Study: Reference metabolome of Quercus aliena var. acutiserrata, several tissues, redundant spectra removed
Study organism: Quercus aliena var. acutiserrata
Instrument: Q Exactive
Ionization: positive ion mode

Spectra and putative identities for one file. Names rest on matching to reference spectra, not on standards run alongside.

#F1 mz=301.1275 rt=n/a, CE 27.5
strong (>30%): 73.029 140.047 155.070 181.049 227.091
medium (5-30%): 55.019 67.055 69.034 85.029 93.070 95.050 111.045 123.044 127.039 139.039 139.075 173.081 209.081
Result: Likely formula C14H20O7 ([M+H]+, ion C14H21O7+). Class: Organooxygen compounds. Confidence 0.93.
Structure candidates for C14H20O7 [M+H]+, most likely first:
- COc1cc(C(=O)CCO)cc(OC)c1OC(CO)CO (in silico) 0.08
- COc1cc(C(=O)CCOCC(O)CO)cc(OC)c1O (in silico) 0.06
- not listed 0.86
Peaks:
- 227.091 = C11H15O5+ (loss of C3H6O2)
- 209.081 = C11H13O4+ (loss of C3H8O3)
- 181.049 = C9H9O4+ (loss of C5H12O3)
- 173.081 = C8H13O4+ (loss of C6H8O3)
- 155.070 = C8H11O3+ (loss of C6H10O4)
- 140.047 = C7H8O3+•
- 139.075 = C8H11O2+ (loss of C6H10O5)
- 139.039 = C7H7O3+ (loss of C7H14O4)
- 127.039 = C6H7O3+ (loss of C8H14O4)
- 123.044 = C7H7O2+ (loss of C7H14O5)
- 111.045 = C6H7O2+ (loss of C8H14O5)
- 95.050 = C6H7O+
- 93.070 = C7H9+
- 85.029 = C4H5O2+
- 73.029 = C3H5O2+
- 69.034 = C4H5O+
- 67.055 = C5H7+
- 55.019 = C3H3O+

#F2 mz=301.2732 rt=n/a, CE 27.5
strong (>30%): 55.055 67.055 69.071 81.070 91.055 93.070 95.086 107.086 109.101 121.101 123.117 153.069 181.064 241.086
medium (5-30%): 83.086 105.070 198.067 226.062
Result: Likely formula C18H36O3 ([M+H]+, ion C18H37O3+). Class: Fatty Acyls. Confidence 0.89.
Peaks:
- 123.117 = C9H15+ (loss of C9H22O3)
- 121.101 = C9H13+ (loss of C9H24O3)
- 109.101 = C8H13+ (loss of C10H24O3)
- 107.086 = C8H11+ (loss of C10H26O3)
- 105.070 = C8H9+ (loss of C10H28O3)
- 95.086 = C7H11+
- 93.070 = C7H9+
- 91.055 = C7H7+
- 83.086 = C6H11+
- 81.070 = C6H9+
- 69.071 = C5H9+
- 67.055 = C5H7+
- 55.055 = C4H7+

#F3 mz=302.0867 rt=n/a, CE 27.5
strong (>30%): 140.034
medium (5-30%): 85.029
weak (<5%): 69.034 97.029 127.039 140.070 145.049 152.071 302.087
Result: Ion formula C12H16NO8+; adduct and structure open. Confidence 1.00.
Peaks:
- 302.087 = precursor
- 140.034 = C6H6NO3+ (loss of C6H10O5)
- 85.029 = C4H5O2+

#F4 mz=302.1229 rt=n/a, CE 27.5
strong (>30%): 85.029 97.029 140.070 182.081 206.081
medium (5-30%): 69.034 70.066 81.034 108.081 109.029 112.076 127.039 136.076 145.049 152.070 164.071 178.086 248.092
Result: Ion formula C13H20NO7+; adduct and structure open. Confidence 0.99.
Peaks:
- 248.092 = C13H14NO4+ (loss of 3 H2O)
- 206.081 = C11H12NO3+ (loss of C2H8O4)
- 182.081 = C9H12NO3+ (loss of C4H8O4)
- 178.086 = C10H12NO2+ (loss of C3H8O5)
- 164.071 = C9H10NO2+ (loss of C4H10O5)
- 152.070 = C8H10NO2+ (loss of C5H10O5)
- 145.049 = C6H9O4+ (loss of C7H11NO3)
- 140.070 = C7H10NO2+ (loss of C6H10O5)
- 136.076 = C8H10NO+ (loss of C5H10O6)
- 127.039 = C6H7O3+ (loss of C7H13NO4)
- 112.076 = C6H10NO+ (loss of C7H10O6)
- 109.029 = C6H5O2+ (loss of C7H15NO5)
- 108.081 = C7H10N+ (loss of C6H10O7)
- 97.029 = C5H5O2+
- 85.029 = C4H5O2+
- 81.034 = C5H5O+
- 70.066 = C4H8N+
- 69.034 = C4H5O+

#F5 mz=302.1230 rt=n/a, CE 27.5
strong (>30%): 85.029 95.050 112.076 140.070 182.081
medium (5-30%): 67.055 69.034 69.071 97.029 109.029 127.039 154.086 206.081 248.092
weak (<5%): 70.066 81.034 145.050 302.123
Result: Ion formula C13H20NO7+; adduct and structure open. Confidence 1.00.
Peaks:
- 302.123 = precursor
- 248.092 = C13H14NO4+ (loss of 3 H2O)
- 206.081 = C11H12NO3+ (loss of C2H8O4)
- 182.081 = C9H12NO3+ (loss of C4H8O4)
- 154.086 = C8H12NO2+ (loss of C5H8O5)
- 140.070 = C7H10NO2+ (loss of C6H10O5)
- 127.039 = C6H7O3+ (loss of C7H13NO4)
- 112.076 = C6H10NO+ (loss of C7H10O6)
- 109.029 = C6H5O2+ (loss of C7H15NO5)
- 97.029 = C5H5O2+
- 95.050 = C6H7O+
- 85.029 = C4H5O2+
- 69.071 = C5H9+
- 69.034 = C4H5O+
- 67.055 = C5H7+

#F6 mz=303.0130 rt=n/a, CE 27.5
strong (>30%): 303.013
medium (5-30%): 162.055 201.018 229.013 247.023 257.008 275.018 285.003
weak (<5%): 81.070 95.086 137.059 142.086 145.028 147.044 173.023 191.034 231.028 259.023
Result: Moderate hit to Ellagic acid, O=c1oc2c(O)c(O)cc3c(=O)oc4c(O)c(O)cc1c4c23; C14H6O8 as [M+H]+. The formula is firmer than the structure. Belongs to Phenylpropanoids and polyketides > Tannins.
Peaks:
- 303.013 = precursor
- 275.018 = C13H7O7+ (loss of CO)
- 259.023 = C13H7O6+ (loss of CO2)
- 247.023 = C12H7O6+ (loss of C2O2)
- 231.028 = C12H7O5+ (loss of C2O3)

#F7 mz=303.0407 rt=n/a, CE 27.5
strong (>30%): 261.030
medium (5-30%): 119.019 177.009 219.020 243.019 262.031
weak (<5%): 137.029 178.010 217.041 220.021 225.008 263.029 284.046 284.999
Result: Unassigned.

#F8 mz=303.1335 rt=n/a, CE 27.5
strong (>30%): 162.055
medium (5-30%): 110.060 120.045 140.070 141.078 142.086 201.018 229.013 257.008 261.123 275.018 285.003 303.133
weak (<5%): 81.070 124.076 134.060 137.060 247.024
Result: Ion formula C16H19N2O4+; adduct and structure open. Confidence 0.99.
Peaks:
- 303.133 = precursor
- 261.123 = C14H17N2O3+ (loss of C2H2O)
- 162.055 = C9H8NO2+ (loss of C7H11NO2)
- 142.086 = C7H12NO2+ (loss of C9H7NO2)
- 140.070 = C7H10NO2+ (loss of C9H9NO2)
- 137.060 = C8H9O2+ (loss of C8H10N2O2)
- 124.076 = C7H10NO+ (loss of C9H9NO3)
- 120.045 = C7H6NO+ (loss of C9H13NO3)
- 110.060 = C6H8NO+ (loss of C10H11NO3)
- 81.070 = C6H9+

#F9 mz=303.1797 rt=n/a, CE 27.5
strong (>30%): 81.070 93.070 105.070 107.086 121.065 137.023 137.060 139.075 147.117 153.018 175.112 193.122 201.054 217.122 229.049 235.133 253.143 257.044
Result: Likely formula C15H26O6 ([M+H]+, ion C15H27O6+). Confidence 0.92.
Structure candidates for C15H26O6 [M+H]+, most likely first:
- COC(=O)CC(O)C(C)CC=CCC(C)C(O)CC(=O)O (in silico) 0.09
- CC=CCC(O)C(O)C(O)C1CCCC(CC(=O)OC)O1 0.03
- not listed 0.88
Peaks:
- 253.143 = C14H21O4+ (loss of CH6O2)
- 235.133 = C14H19O3+ (loss of CH8O3)
- 217.122 = C14H17O2+ (loss of CH10O4)
- 193.122 = C12H17O2+ (loss of C3H10O4)
- 175.112 = C12H15O+ (loss of C3H12O5)
- 153.018 = C7H5O4+ (loss of C8H22O2)
- 147.117 = C11H15+ (loss of C4H12O6)
- 139.075 = C8H11O2+ (loss of C7H16O4)
- 137.060 = C8H9O2+ (loss of C7H18O4)
- 137.023 = C7H5O3+ (loss of C8H22O3)
- 121.065 = C8H9O+ (loss of C7H18O5)
- 107.086 = C8H11+ (loss of C7H16O6)
- 105.070 = C8H9+ (loss of C7H18O6)
- 93.070 = C7H9+
- 81.070 = C6H9+

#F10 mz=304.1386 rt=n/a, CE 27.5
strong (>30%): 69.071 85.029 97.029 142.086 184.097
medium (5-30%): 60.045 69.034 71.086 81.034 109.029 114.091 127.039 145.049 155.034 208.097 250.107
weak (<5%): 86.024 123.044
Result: Ion formula C13H22NO7+; adduct and structure open. Confidence 0.98.
Peaks:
- 250.107 = C13H16NO4+ (loss of 3 H2O)
- 208.097 = C11H14NO3+ (loss of C2H8O4)
- 184.097 = C9H14NO3+ (loss of C4H8O4)
- 155.034 = C7H7O4+ (loss of C6H15NO3)
- 145.049 = C6H9O4+ (loss of C7H13NO3)
- 142.086 = C7H12NO2+ (loss of C6H10O5)
- 127.039 = C6H7O3+ (loss of C7H15NO4)
- 123.044 = C7H7O2+ (loss of C6H15NO5)
- 114.091 = C6H12NO+ (loss of C7H10O6)
- 109.029 = C6H5O2+ (loss of C7H17NO5)
- 97.029 = C5H5O2+
- 86.024 = C3H4NO2+
- 85.029 = C4H5O2+
- 81.034 = C5H5O+
- 71.086 = C5H11+
- 69.071 = C5H9+
- 69.034 = C4H5O+
- 60.045 = C2H6NO+

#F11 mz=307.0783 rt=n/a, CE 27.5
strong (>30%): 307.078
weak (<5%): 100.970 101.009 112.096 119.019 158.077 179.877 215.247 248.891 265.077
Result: No confident match or formula.

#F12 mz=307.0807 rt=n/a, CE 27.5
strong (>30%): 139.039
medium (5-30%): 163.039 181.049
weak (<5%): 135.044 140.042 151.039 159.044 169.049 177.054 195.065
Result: Neutral formula C15H14O7 ([M+H]+); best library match Epigallocatechin, SMILES Oc1cc(O)c2c(c1)OC(c1cc(O)c(O)c(O)c1)C(O)C2. (Flavonoids).
Peaks:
- 195.065 = C10H11O4+ (loss of C5H4O3)
- 181.049 = C9H9O4+ (loss of C6H6O3)
- 177.054 = C10H9O3+ (loss of C5H6O4)
- 169.049 = C8H9O4+ (loss of C7H6O3)
- 163.039 = C9H7O3+ (loss of C6H8O4)
- 159.044 = C10H7O2+ (loss of C5H8O5)
- 151.039 = C8H7O3+ (loss of C7H8O4)
- 139.039 = C7H7O3+ (loss of C8H8O4)
- 135.044 = C8H7O2+ (loss of C7H8O5)

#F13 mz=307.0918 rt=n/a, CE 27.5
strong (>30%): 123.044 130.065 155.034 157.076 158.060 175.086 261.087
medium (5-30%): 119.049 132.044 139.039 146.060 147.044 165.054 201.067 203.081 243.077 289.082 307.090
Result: Likely formula C14H14N2O6 ([M+H]+, ion C14H15N2O6+). Confidence 0.94.
Peaks:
- 307.090 = precursor
- 289.082 = C14H13N2O5+ (loss of H2O)
- 261.087 = C13H13N2O4+ (loss of CH2O2)
- 243.077 = C13H11N2O3+ (loss of CH2O2 + H2O)
- 203.081 = C11H11N2O2+ (loss of C3H4O4)
- 175.086 = C10H11N2O+ (loss of C4H4O5)
- 165.054 = C9H9O3+ (loss of C5H6N2O3)
- 158.060 = C10H8NO+ (loss of C4H7NO5)
- 157.076 = C10H9N2+ (loss of C4H6O6)
- 155.034 = C7H7O4+ (loss of C7H8N2O2)
- 147.044 = C9H7O2+ (loss of C5H8N2O4)
- 146.060 = C9H8NO+ (loss of C5H7NO5)
- 139.039 = C7H7O3+ (loss of C7H8N2O3)
- 132.044 = C8H6NO+ (loss of C6H9NO5)
- 130.065 = C9H8N+ (loss of C5H7NO6)
- 123.044 = C7H7O2+ (loss of C7H8N2O4)
- 119.049 = C8H7O+ (loss of C6H8N2O5)

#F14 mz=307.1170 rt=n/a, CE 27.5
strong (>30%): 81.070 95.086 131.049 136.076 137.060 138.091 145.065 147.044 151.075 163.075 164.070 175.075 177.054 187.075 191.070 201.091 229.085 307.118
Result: Ion formula C16H19O6+; adduct and structure open. Confidence 0.99.
Peaks:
- 307.118 = precursor
- 229.085 = C14H13O3+ (loss of C2H6O3)
- 201.091 = C13H13O2+ (loss of C3H6O4)
- 191.070 = C11H11O3+ (loss of C5H8O3)
- 187.075 = C12H11O2+ (loss of C4H8O4)
- 177.054 = C10H9O3+ (loss of C6H10O3)
- 175.075 = C11H11O2+ (loss of C5H8O4)
- 163.075 = C10H11O2+ (loss of C6H8O4)
- 151.075 = C9H11O2+ (loss of C7H8O4)
- 147.044 = C9H7O2+ (loss of C7H12O4)
- 145.065 = C10H9O+ (loss of C6H10O5)
- 137.060 = C8H9O2+ (loss of C8H10O4)
- 131.049 = C9H7O+ (loss of C7H12O5)
- 95.086 = C7H11+
- 81.070 = C6H9+

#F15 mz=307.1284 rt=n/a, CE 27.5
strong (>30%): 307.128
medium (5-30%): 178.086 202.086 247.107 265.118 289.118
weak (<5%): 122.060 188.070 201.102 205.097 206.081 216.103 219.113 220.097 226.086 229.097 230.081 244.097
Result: Ion formula C15H19N2O5+; adduct and structure open. Confidence 0.98.
Peaks:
- 307.128 = precursor
- 289.118 = C15H17N2O4+ (loss of H2O)
- 265.118 = C13H17N2O4+ (loss of C2H2O)
- 247.107 = C13H15N2O3+ (loss of C2H4O2)
- 244.097 = C14H14NO3+ (loss of CH5NO2)
- 230.081 = C13H12NO3+ (loss of C2H7NO2)
- 229.097 = C13H13N2O2+ (loss of C2H6O3)
- 226.086 = C14H12NO2+ (loss of CH7NO3)
- 220.097 = C12H14NO3+ (loss of C3H5NO2)
- 219.113 = C12H15N2O2+ (loss of C3H4O3)
- 216.103 = C13H14NO2+ (loss of C2H5NO3)
- 206.081 = C11H12NO3+ (loss of C4H7NO2)
- 205.097 = C11H13N2O2+ (loss of C4H6O3)
- 202.086 = C12H12NO2+ (loss of C3H7NO3)
- 201.102 = C12H13N2O+ (loss of C3H6O4)
- 188.070 = C11H10NO2+ (loss of C4H9NO3)
- 178.086 = C10H12NO2+ (loss of C5H7NO3)
- 122.060 = C7H8NO+ (loss of C8H11NO4)

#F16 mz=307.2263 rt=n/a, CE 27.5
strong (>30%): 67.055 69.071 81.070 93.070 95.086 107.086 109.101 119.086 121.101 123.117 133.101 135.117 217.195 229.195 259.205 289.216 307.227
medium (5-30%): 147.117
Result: Ion formula C19H31O3+; adduct and structure open. Confidence 1.00.
Peaks:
- 307.227 = precursor
- 289.216 = C19H29O2+ (loss of H2O)
- 259.205 = C18H27O+ (loss of CH4O2)
- 229.195 = C17H25+ (loss of C2H6O3)
- 217.195 = C16H25+ (loss of C3H6O3)
- 147.117 = C11H15+ (loss of C8H16O3)
- 135.117 = C10H15+ (loss of C9H16O3)
- 133.101 = C10H13+ (loss of C9H18O3)
- 123.117 = C9H15+ (loss of C10H16O3)
- 121.101 = C9H13+ (loss of C10H18O3)
- 119.086 = C9H11+ (loss of C10H20O3)
- 109.101 = C8H13+ (loss of C11H18O3)
- 107.086 = C8H11+
- 95.086 = C7H11+
- 93.070 = C7H9+
- 81.070 = C6H9+
- 69.071 = C5H9+
- 67.055 = C5H7+

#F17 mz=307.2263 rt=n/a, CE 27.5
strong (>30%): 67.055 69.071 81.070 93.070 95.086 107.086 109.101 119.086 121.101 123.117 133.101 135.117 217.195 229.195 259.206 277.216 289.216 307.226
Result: Ion formula C19H31O3+; adduct and structure open. Confidence 1.00.
Peaks:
- 307.226 = precursor
- 289.216 = C19H29O2+ (loss of H2O)
- 277.216 = C18H29O2+ (loss of CH2O)
- 259.206 = C18H27O+ (loss of CH4O2)
- 229.195 = C17H25+ (loss of C2H6O3)
- 217.195 = C16H25+ (loss of C3H6O3)
- 135.117 = C10H15+ (loss of C9H16O3)
- 133.101 = C10H13+ (loss of C9H18O3)
- 123.117 = C9H15+ (loss of C10H16O3)
- 121.101 = C9H13+ (loss of C10H18O3)
- 119.086 = C9H11+ (loss of C10H20O3)
- 109.101 = C8H13+ (loss of C11H18O3)
- 107.086 = C8H11+
- 95.086 = C7H11+
- 93.070 = C7H9+
- 81.070 = C6H9+
- 69.071 = C5H9+
- 67.055 = C5H7+

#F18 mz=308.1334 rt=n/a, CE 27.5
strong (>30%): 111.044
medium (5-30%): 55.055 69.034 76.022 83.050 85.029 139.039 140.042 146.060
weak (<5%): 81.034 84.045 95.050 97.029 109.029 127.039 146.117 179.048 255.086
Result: Ion formula C12H22NO8+; adduct and structure open. Class: Organooxygen compounds. Confidence 1.00.
Peaks:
- 255.086 = C12H15O6+ (loss of 2 H2O + NH3)
- 139.039 = C7H7O3+ (loss of C5H15NO5)
- 111.044 = C6H7O2+ (loss of C6H15NO6)
- 109.029 = C6H5O2+ (loss of C6H17NO6)
- 95.050 = C6H7O+
- 85.029 = C4H5O2+
- 83.050 = C5H7O+
- 69.034 = C4H5O+
- 55.055 = C4H7+

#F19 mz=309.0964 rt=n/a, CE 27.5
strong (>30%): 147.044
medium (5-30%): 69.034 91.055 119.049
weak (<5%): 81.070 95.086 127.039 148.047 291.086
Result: Ion formula C15H17O7+; adduct and structure open. Class: Cinnamic acids and derivatives. Confidence 1.00.
Peaks:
- 147.044 = C9H7O2+ (loss of C6H10O5)
- 127.039 = C6H7O3+ (loss of C9H10O4)
- 119.049 = C8H7O+ (loss of C7H10O6)
- 91.055 = C7H7+
- 69.034 = C4H5O+

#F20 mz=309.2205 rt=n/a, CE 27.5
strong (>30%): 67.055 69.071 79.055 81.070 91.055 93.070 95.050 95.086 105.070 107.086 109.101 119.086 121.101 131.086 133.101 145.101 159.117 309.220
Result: Ion formula C22H29O+; adduct and structure open. Confidence 0.97.
Structure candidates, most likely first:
- CC(C=CC=C(C)C=CC1C(C)=CC(O)CC1(C)C)=CC=CC=O as [M+H-H2O]+ 0.19
- CC(C=CC=C(C)C=CC=CC1=C(C)C=CCC1(C)C)=CC=O as [M+H]+ 0.11
- 2,6,11,15-tetramethyloctadeca-2,4,6,8,10,12,14,16-octaenal, CC=CC(C)=CC=CC(C)=CC=CC=C(C)C=CC=C(C)C=O as [M+H]+ 0.04
- not listed 0.66
Peaks:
- 309.220 = precursor
- 159.117 = C12H15+ (loss of C10H14O)
- 145.101 = C11H13+ (loss of C11H16O)
- 133.101 = C10H13+ (loss of C12H16O)
- 131.086 = C10H11+ (loss of C12H18O)
- 121.101 = C9H13+ (loss of C13H16O)
- 119.086 = C9H11+ (loss of C13H18O)
- 109.101 = C8H13+
- 107.086 = C8H11+
- 105.070 = C8H9+
- 95.086 = C7H11+
- 95.050 = C6H7O+
- 93.070 = C7H9+
- 91.055 = C7H7+
- 81.070 = C6H9+
- 79.055 = C6H7+
- 69.071 = C5H9+
- 67.055 = C5H7+

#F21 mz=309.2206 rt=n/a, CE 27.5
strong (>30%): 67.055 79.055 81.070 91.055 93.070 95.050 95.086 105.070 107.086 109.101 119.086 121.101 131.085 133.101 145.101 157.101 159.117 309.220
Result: Ion formula C22H29O+; adduct and structure open. Confidence 0.97.
Peaks:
- 309.220 = precursor
- 159.117 = C12H15+ (loss of C10H14O)
- 157.101 = C12H13+ (loss of C10H16O)
- 145.101 = C11H13+ (loss of C11H16O)
- 133.101 = C10H13+ (loss of C12H16O)
- 131.085 = C10H11+ (loss of C12H18O)
- 121.101 = C9H13+ (loss of C13H16O)
- 119.086 = C9H11+ (loss of C13H18O)
- 109.101 = C8H13+
- 107.086 = C8H11+
- 105.070 = C8H9+
- 95.086 = C7H11+
- 95.050 = C6H7O+
- 93.070 = C7H9+
- 91.055 = C7H7+
- 81.070 = C6H9+
- 79.055 = C6H7+
- 67.055 = C5H7+

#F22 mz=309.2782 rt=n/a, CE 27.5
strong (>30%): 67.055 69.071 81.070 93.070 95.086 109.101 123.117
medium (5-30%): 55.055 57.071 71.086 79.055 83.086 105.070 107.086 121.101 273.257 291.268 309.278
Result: Ion formula C20H37O2+; adduct and structure open. Class: Fatty Acyls. Confidence 1.00.
Peaks:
- 309.278 = precursor
- 291.268 = C20H35O+ (loss of H2O)
- 273.257 = C20H33+ (loss of 2 H2O)
- 123.117 = C9H15+ (loss of C11H22O2)
- 121.101 = C9H13+ (loss of C11H24O2)
- 109.101 = C8H13+
- 107.086 = C8H11+
- 105.070 = C8H9+
- 95.086 = C7H11+
- 93.070 = C7H9+
- 83.086 = C6H11+
- 81.070 = C6H9+
- 79.055 = C6H7+
- 71.086 = C5H11+
- 69.071 = C5H9+
- 67.055 = C5H7+
- 57.071 = C4H9+
- 55.055 = C4H7+

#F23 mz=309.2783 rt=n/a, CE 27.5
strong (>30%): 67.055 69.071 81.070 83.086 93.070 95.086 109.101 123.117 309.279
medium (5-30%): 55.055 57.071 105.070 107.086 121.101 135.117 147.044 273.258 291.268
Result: Ion formula C20H37O2+; adduct and structure open. Class: Fatty Acyls. Confidence 1.00.
Peaks:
- 309.279 = precursor
- 291.268 = C20H35O+ (loss of H2O)
- 273.258 = C20H33+ (loss of 2 H2O)
- 135.117 = C10H15+ (loss of C10H22O2)
- 123.117 = C9H15+ (loss of C11H22O2)
- 121.101 = C9H13+ (loss of C11H24O2)
- 109.101 = C8H13+
- 107.086 = C8H11+
- 105.070 = C8H9+
- 95.086 = C7H11+
- 93.070 = C7H9+
- 83.086 = C6H11+
- 81.070 = C6H9+
- 69.071 = C5H9+
- 67.055 = C5H7+
- 57.071 = C4H9+
- 55.055 = C4H7+

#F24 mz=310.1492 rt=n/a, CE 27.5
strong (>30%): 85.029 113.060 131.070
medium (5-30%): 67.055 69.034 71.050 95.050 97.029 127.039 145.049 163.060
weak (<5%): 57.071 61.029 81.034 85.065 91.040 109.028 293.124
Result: Likely formula C12H20O8 ([M+NH4]+, ion C12H24NO8+). Confidence 0.99.
Peaks:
- 163.060 = C6H11O5+ (loss of C6H13NO3)
- 145.049 = C6H9O4+ (loss of C6H15NO4)
- 131.070 = C6H11O3+ (loss of C6H13NO5)
- 127.039 = C6H7O3+ (loss of C6H17NO5)
- 113.060 = C6H9O2+ (loss of C6H15NO6)
- 97.029 = C5H5O2+
- 95.050 = C6H7O+
- 85.065 = C5H9O+
- 85.029 = C4H5O2+
- 71.050 = C4H7O+
- 69.034 = C4H5O+
- 67.055 = C5H7+
- 57.071 = C4H9+

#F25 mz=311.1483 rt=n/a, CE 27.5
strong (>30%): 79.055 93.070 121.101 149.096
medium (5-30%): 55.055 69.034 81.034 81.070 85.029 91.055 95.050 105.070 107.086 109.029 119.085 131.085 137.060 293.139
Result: Ion formula C16H23O6+; adduct and structure open. Confidence 0.99.
Peaks:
- 293.139 = C16H21O5+ (loss of H2O)
- 149.096 = C10H13O+ (loss of C6H10O5)
- 137.060 = C8H9O2+ (loss of C8H14O4)
- 131.085 = C10H11+ (loss of C6H12O6)
- 121.101 = C9H13+ (loss of C7H10O6)
- 119.085 = C9H11+ (loss of C7H12O6)
- 109.029 = C6H5O2+
- 107.086 = C8H11+
- 105.070 = C8H9+
- 95.050 = C6H7O+
- 93.070 = C7H9+
- 91.055 = C7H7+
- 85.029 = C4H5O2+
- 81.070 = C6H9+
- 81.034 = C5H5O+
- 79.055 = C6H7+
- 69.034 = C4H5O+
- 55.055 = C4H7+

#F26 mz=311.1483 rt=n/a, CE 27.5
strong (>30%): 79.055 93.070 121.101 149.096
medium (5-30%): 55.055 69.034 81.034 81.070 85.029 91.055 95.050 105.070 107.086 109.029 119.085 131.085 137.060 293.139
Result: Ion formula C16H23O6+; adduct and structure open. Confidence 0.99.
Peaks:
- 293.139 = C16H21O5+ (loss of H2O)
- 149.096 = C10H13O+ (loss of C6H10O5)
- 137.060 = C8H9O2+ (loss of C8H14O4)
- 131.085 = C10H11+ (loss of C6H12O6)
- 121.101 = C9H13+ (loss of C7H10O6)
- 119.085 = C9H11+ (loss of C7H12O6)
- 109.029 = C6H5O2+
- 107.086 = C8H11+
- 105.070 = C8H9+
- 95.050 = C6H7O+
- 93.070 = C7H9+
- 91.055 = C7H7+
- 85.029 = C4H5O2+
- 81.070 = C6H9+
- 81.034 = C5H5O+
- 79.055 = C6H7+
- 69.034 = C4H5O+
- 55.055 = C4H7+

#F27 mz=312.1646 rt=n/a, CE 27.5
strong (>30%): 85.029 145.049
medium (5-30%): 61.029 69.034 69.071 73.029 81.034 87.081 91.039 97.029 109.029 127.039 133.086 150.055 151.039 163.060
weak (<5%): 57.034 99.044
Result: Likely formula C12H22O8 ([M+NH4]+, ion C12H26NO8+). Confidence 0.96.
Peaks:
- 163.060 = C6H11O5+ (loss of C6H15NO3)
- 151.039 = C8H7O3+ (loss of C4H19NO5)
- 150.055 = C8H8NO2+ (loss of C4H18O6)
- 145.049 = C6H9O4+ (loss of C6H17NO4)
- 133.086 = C6H13O3+ (loss of C6H13NO5)
- 127.039 = C6H7O3+ (loss of C6H19NO5)
- 109.029 = C6H5O2+
- 99.044 = C5H7O2+
- 97.029 = C5H5O2+
- 91.039 = C3H7O3+
- 87.081 = C5H11O+
- 85.029 = C4H5O2+
- 81.034 = C5H5O+
- 73.029 = C3H5O2+
- 69.071 = C5H9+
- 69.034 = C4H5O+
- 61.029 = C2H5O2+
- 57.034 = C3H5O+

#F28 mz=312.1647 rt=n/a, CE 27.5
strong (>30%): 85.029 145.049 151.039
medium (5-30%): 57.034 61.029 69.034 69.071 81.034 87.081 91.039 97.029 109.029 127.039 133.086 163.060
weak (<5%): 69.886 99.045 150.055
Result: Likely formula C12H22O8 ([M+NH4]+, ion C12H26NO8+). Confidence 0.95.
Peaks:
- 163.060 = C6H11O5+ (loss of C6H15NO3)
- 151.039 = C8H7O3+ (loss of C4H19NO5)
- 150.055 = C8H8NO2+ (loss of C4H18O6)
- 145.049 = C6H9O4+ (loss of C6H17NO4)
- 133.086 = C6H13O3+ (loss of C6H13NO5)
- 127.039 = C6H7O3+ (loss of C6H19NO5)
- 109.029 = C6H5O2+
- 99.045 = C5H7O2+
- 97.029 = C5H5O2+
- 91.039 = C3H7O3+
- 87.081 = C5H11O+
- 85.029 = C4H5O2+
- 81.034 = C5H5O+
- 69.071 = C5H9+
- 69.034 = C4H5O+
- 61.029 = C2H5O2+
- 57.034 = C3H5O+

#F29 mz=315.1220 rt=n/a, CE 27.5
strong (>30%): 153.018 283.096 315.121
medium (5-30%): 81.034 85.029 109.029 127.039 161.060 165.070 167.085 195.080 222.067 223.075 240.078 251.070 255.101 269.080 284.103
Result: Ion formula probably C18H19O5+. Confidence 0.63.
Peaks:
- 315.121 = precursor
- 283.096 = C17H15O4+ (loss of CH4O)
- 269.080 = C16H13O4+ (loss of C2H6O)
- 255.101 = C16H15O3+ (loss of C2H4O2)
- 251.070 = C16H11O3+ (loss of C2H8O2)
- 223.075 = C15H11O2+ (loss of C3H8O3)
- 195.080 = C14H11O+ (loss of C4H8O4)
- 167.085 = C13H11+ (loss of C5H8O5)
- 165.070 = C13H9+ (loss of C5H10O5)
- 161.060 = C10H9O2+ (loss of C8H10O3)
- 153.018 = C7H5O4+ (loss of C11H14O)
- 127.039 = C6H7O3+ (loss of C12H12O2)
- 109.029 = C6H5O2+
- 85.029 = C4H5O2+
- 81.034 = C5H5O+
